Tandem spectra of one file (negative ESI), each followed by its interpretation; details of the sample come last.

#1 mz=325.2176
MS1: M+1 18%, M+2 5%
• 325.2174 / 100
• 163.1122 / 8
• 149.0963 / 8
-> Likely formula C22H30O2 ([M-H]-, ion C22H29O2-). Confidence 1.00. RT 1060 s. Collision energy 25.
Fragment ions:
m/z 149.0963 C10H13O-
m/z 163.1122 C11H15O-
m/z 325.2174 C22H29O2- precursor
Possible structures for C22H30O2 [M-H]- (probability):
19% Cc1cc(Cc2cc(C)cc(C(C)(C)C)c2O)c(O)c(C(C)C)c1
5% Cc1cc(Cc2cccc(C(C)(C)C)c2O)c(O)c(C(C)(C)C)c1
4% Cc1cc(Cc2cc(C(C)(C)C)ccc2O)c(O)c(C(C)(C)C)c1
3% Cc1cc(O)c(C(C)C)cc1Cc1cc(C(C)(C)C)c(O)cc1C
3% Cc1cc(C(C)(C)C)cc(Cc2cc(C(C)(C)C)ccc2O)c1O (in silico)
66% something else

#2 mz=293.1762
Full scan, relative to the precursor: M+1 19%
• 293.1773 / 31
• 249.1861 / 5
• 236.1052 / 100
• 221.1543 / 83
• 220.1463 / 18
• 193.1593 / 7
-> Composition C17H25O4-; not identified further. Confidence 1.00. RT 1051 s. Collision energy 25.
Fragment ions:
m/z 193.1593 C13H21O-
m/z 220.1463 C14H20O2-•
m/z 221.1543 C14H21O2- (loss of C3H4O2)
m/z 236.1052 C13H16O4-•
m/z 249.1861 C16H25O2- (loss of CO2)
m/z 293.1773 C17H25O4- precursor

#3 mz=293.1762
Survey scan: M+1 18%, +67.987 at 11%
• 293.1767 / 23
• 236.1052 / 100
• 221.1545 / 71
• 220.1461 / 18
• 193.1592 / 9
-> Composition C17H25O4-; not identified further. Confidence 1.00. RT 1069 s. Collision energy 25.
Fragment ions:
m/z 193.1592 C13H21O-
m/z 220.1461 C14H20O2-•
m/z 221.1545 C14H21O2- (loss of C3H4O2)
m/z 236.1052 C13H16O4-•
m/z 293.1767 C17H25O4- precursor

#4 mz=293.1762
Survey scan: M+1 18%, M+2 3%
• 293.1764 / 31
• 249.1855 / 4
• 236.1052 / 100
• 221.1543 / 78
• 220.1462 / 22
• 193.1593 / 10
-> Composition C17H25O4-; not identified further. Confidence 1.00. RT 1095 s. Collision energy 25.
Fragment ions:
m/z 193.1593 C13H21O-
m/z 220.1462 C14H20O2-•
m/z 221.1543 C14H21O2- (loss of C3H4O2)
m/z 236.1052 C13H16O4-•
m/z 249.1855 C16H25O2- (loss of CO2)
m/z 293.1764 C17H25O4- precursor

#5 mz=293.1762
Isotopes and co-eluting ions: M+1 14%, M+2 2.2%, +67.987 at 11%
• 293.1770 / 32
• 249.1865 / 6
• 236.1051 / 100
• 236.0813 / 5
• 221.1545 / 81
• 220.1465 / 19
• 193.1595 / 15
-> Composition C17H25O4-; not identified further. Confidence 1.00. RT 1134 s. Collision energy 25.
Fragment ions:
m/z 193.1595 C13H21O-
m/z 220.1465 C14H20O2-•
m/z 221.1545 C14H21O2- (loss of C3H4O2)
m/z 236.1051 C13H16O4-•
m/z 249.1865 C16H25O2- (loss of CO2)
m/z 293.1770 C17H25O4- precursor

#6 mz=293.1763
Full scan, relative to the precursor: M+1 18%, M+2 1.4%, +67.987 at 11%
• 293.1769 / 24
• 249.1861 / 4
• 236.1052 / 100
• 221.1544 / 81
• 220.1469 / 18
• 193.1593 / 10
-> Composition C17H25O4-; not identified further. Confidence 1.00. RT 1057 s. Collision energy 25.
Fragment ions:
m/z 193.1593 C13H21O-
m/z 220.1469 C14H20O2-•
m/z 221.1544 C14H21O2- (loss of C3H4O2)
m/z 236.1052 C13H16O4-•
m/z 249.1861 C16H25O2- (loss of CO2)
m/z 293.1769 C17H25O4- precursor

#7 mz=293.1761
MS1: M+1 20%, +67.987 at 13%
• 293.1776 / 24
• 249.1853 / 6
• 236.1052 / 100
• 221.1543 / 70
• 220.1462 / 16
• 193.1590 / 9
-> Composition C17H25O4-; not identified further. Confidence 1.00. RT 1128 s. Collision energy 25.
Fragment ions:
m/z 193.1590 C13H21O-
m/z 220.1462 C14H20O2-•
m/z 221.1543 C14H21O2- (loss of C3H4O2)
m/z 236.1052 C13H16O4-•
m/z 249.1853 C16H25O2- (loss of CO2)
m/z 293.1776 C17H25O4- precursor

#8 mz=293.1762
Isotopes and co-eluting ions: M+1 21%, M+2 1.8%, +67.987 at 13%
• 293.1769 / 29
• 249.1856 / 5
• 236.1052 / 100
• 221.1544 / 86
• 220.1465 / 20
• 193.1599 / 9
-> Composition C17H25O4-; not identified further. Confidence 1.00. RT 1089 s. Collision energy 25.
Fragment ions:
m/z 193.1599 C13H21O-
m/z 220.1465 C14H20O2-•
m/z 221.1544 C14H21O2- (loss of C3H4O2)
m/z 236.1052 C13H16O4-•
m/z 249.1856 C16H25O2- (loss of CO2)
m/z 293.1769 C17H25O4- precursor

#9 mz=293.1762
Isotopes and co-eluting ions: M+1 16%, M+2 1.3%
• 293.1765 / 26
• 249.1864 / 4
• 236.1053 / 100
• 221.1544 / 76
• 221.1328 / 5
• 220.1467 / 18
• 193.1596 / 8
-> Composition C17H25O4-; not identified further. Confidence 1.00. RT 1160 s. Collision energy 25.
Fragment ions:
m/z 193.1596 C13H21O-
m/z 220.1467 C14H20O2-•
m/z 221.1328 C17H17- (loss of H8O4)
m/z 221.1544 C14H21O2- (loss of C3H4O2)
m/z 236.1053 C13H16O4-•
m/z 249.1864 C16H25O2- (loss of CO2)
m/z 293.1765 C17H25O4- precursor

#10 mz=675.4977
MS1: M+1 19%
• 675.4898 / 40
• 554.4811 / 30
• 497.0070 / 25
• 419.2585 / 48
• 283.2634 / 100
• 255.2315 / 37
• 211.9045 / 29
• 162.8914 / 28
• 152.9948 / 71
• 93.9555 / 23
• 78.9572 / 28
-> Fragments are those of a phosphatidic acid. Mass fits PA 16:0_18:0, C37H73O8P, as [M-H]-. The spectrum gives chain length, not branching or attachment site. RT 1080 s. Collision energy 25.
Fragment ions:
m/z 152.9948 C3H6O5P-
m/z 283.2634 C18H35O2-
m/z 675.4898 C37H72O8P- precursor

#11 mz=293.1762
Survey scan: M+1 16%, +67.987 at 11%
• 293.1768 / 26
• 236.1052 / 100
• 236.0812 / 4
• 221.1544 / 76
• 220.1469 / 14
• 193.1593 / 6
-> Composition C17H25O4-; not identified further. Confidence 1.00. RT 1121 s. Collision energy 25.
Fragment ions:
m/z 193.1593 C13H21O-
m/z 220.1469 C14H20O2-•
m/z 221.1544 C14H21O2- (loss of C3H4O2)
m/z 236.1052 C13H16O4-•
m/z 293.1768 C17H25O4- precursor

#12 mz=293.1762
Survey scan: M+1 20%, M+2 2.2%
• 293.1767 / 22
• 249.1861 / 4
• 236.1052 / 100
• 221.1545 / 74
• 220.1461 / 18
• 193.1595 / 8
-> Composition C17H25O4-; not identified further. Confidence 1.00. RT 1082 s. Collision energy 25.
Fragment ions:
m/z 193.1595 C13H21O-
m/z 220.1461 C14H20O2-•
m/z 221.1545 C14H21O2- (loss of C3H4O2)
m/z 236.1052 C13H16O4-•
m/z 249.1861 C16H25O2- (loss of CO2)
m/z 293.1767 C17H25O4- precursor

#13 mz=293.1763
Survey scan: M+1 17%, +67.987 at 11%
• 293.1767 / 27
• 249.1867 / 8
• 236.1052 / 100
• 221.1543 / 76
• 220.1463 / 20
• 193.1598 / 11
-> Composition C17H25O4-; not identified further. Confidence 1.00. RT 1063 s. Collision energy 25.
Fragment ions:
m/z 193.1598 C13H21O-
m/z 220.1463 C14H20O2-•
m/z 221.1543 C14H21O2- (loss of C3H4O2)
m/z 236.1052 C13H16O4-•
m/z 249.1867 C16H25O2- (loss of CO2)
m/z 293.1767 C17H25O4- precursor

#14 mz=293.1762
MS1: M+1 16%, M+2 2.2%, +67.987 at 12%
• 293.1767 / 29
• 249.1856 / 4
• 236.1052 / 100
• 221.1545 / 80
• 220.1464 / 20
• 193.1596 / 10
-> Composition C17H25O4-; not identified further. Confidence 1.00. RT 1076 s. Collision energy 25.
Fragment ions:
m/z 193.1596 C13H21O-
m/z 220.1464 C14H20O2-•
m/z 221.1545 C14H21O2- (loss of C3H4O2)
m/z 236.1052 C13H16O4-•
m/z 249.1856 C16H25O2- (loss of CO2)
m/z 293.1767 C17H25O4- precursor

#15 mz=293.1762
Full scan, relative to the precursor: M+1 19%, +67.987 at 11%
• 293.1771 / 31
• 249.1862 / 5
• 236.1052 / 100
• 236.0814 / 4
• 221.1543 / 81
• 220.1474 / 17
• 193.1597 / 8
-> Composition C17H25O4-; not identified further. Confidence 1.00. RT 1147 s. Collision energy 25.
Fragment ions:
m/z 193.1597 C13H21O-
m/z 220.1474 C14H20O2-•
m/z 221.1543 C14H21O2- (loss of C3H4O2)
m/z 236.1052 C13H16O4-•
m/z 249.1862 C16H25O2- (loss of CO2)
m/z 293.1771 C17H25O4- precursor

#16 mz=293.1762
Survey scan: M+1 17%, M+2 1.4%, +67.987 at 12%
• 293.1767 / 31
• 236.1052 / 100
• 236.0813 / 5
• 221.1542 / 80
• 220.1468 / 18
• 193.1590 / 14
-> Composition C17H25O4-; not identified further. Confidence 1.00. RT 1141 s. Collision energy 25.
Fragment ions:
m/z 193.1590 C13H21O-
m/z 220.1468 C14H20O2-•
m/z 221.1542 C14H21O2- (loss of C3H4O2)
m/z 236.1052 C13H16O4-•
m/z 293.1767 C17H25O4- precursor

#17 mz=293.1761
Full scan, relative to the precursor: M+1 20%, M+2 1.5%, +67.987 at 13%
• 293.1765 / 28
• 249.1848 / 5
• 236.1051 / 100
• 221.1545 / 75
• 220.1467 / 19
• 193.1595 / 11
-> Composition C17H25O4-; not identified further. Confidence 1.00. RT 1115 s. Collision energy 25.
Fragment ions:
m/z 193.1595 C13H21O-
m/z 220.1467 C14H20O2-•
m/z 221.1545 C14H21O2- (loss of C3H4O2)
m/z 236.1051 C13H16O4-•
m/z 293.1765 C17H25O4- precursor

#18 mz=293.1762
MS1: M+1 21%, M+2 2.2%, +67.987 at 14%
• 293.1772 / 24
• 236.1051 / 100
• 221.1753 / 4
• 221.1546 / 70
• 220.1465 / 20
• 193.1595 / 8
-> Composition C17H25O4-; not identified further. Confidence 1.00. RT 1154 s. Collision energy 25.
Fragment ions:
m/z 193.1595 C13H21O-
m/z 220.1465 C14H20O2-•
m/z 221.1546 C14H21O2- (loss of C3H4O2)
m/z 236.1051 C13H16O4-•
m/z 293.1772 C17H25O4- precursor

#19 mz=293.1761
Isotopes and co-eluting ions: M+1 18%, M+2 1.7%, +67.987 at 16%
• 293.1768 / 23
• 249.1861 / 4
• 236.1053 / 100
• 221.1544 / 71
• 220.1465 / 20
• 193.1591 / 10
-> Composition C17H25O4-; not identified further. Confidence 1.00. RT 1102 s. Collision energy 25.
Fragment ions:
m/z 193.1591 C13H21O-
m/z 220.1465 C14H20O2-•
m/z 221.1544 C14H21O2- (loss of C3H4O2)
m/z 236.1053 C13H16O4-•
m/z 249.1861 C16H25O2- (loss of CO2)
m/z 293.1768 C17H25O4- precursor

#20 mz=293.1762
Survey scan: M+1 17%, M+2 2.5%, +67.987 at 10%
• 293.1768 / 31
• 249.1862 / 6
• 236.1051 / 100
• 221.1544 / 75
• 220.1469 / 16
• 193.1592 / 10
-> Composition C17H25O4-; not identified further. Confidence 1.00. RT 1108 s. Collision energy 25.
Fragment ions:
m/z 193.1592 C13H21O-
m/z 220.1469 C14H20O2-•
m/z 221.1544 C14H21O2- (loss of C3H4O2)
m/z 236.1051 C13H16O4-•
m/z 249.1862 C16H25O2- (loss of CO2)
m/z 293.1768 C17H25O4- precursor

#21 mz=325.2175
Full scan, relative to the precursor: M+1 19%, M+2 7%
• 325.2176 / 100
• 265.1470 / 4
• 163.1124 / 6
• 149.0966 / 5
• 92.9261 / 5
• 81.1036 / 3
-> Likely formula C22H30O2 ([M-H]-, ion C22H29O2-). Confidence 0.91. RT 1131 s. Collision energy 25.
Fragment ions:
m/z 149.0966 C10H13O-
m/z 163.1124 C11H15O-
m/z 325.2176 C22H29O2- precursor
Possible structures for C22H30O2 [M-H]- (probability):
7% CC(C)(C)c1ccc(O)c(CCc2cc(C(C)(C)C)ccc2O)c1
5% Cc1cc(Cc2cc(C)cc(C(C)(C)C)c2O)c(O)c(C(C)C)c1
4% CC(C)(C)c1cc(CCc2ccc(O)c(C(C)(C)C)c2)ccc1O
3% CCCc1cc(C)cc(CCc2cc(C)cc(CCC)c2O)c1O
81% something else

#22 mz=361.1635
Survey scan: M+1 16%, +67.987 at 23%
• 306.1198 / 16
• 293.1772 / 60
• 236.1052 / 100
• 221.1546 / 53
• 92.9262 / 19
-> Likely formula C17H26O4 ([M-H+HCOONa]-, ion C18H26NaO6-). This ion alone may not settle the call. Confidence 0.90. RT 1132 s. Collision energy 25.
Fragment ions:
m/z 221.1546 C14H21O2-
m/z 236.1052 C13H16O4-•

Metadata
Source: Homo sapiens
Mass spectrometer: Thermo Q Exactive Orbitrap
Sample metadata: blank injection
Run details: material: renal cancer cells; method: negative ion mode; medium: DMEM with 10% fetal bovine serum; extract: methanol-chloroform lipid extraction; genotype: control shRNA (shNC); strain: RCC4
Data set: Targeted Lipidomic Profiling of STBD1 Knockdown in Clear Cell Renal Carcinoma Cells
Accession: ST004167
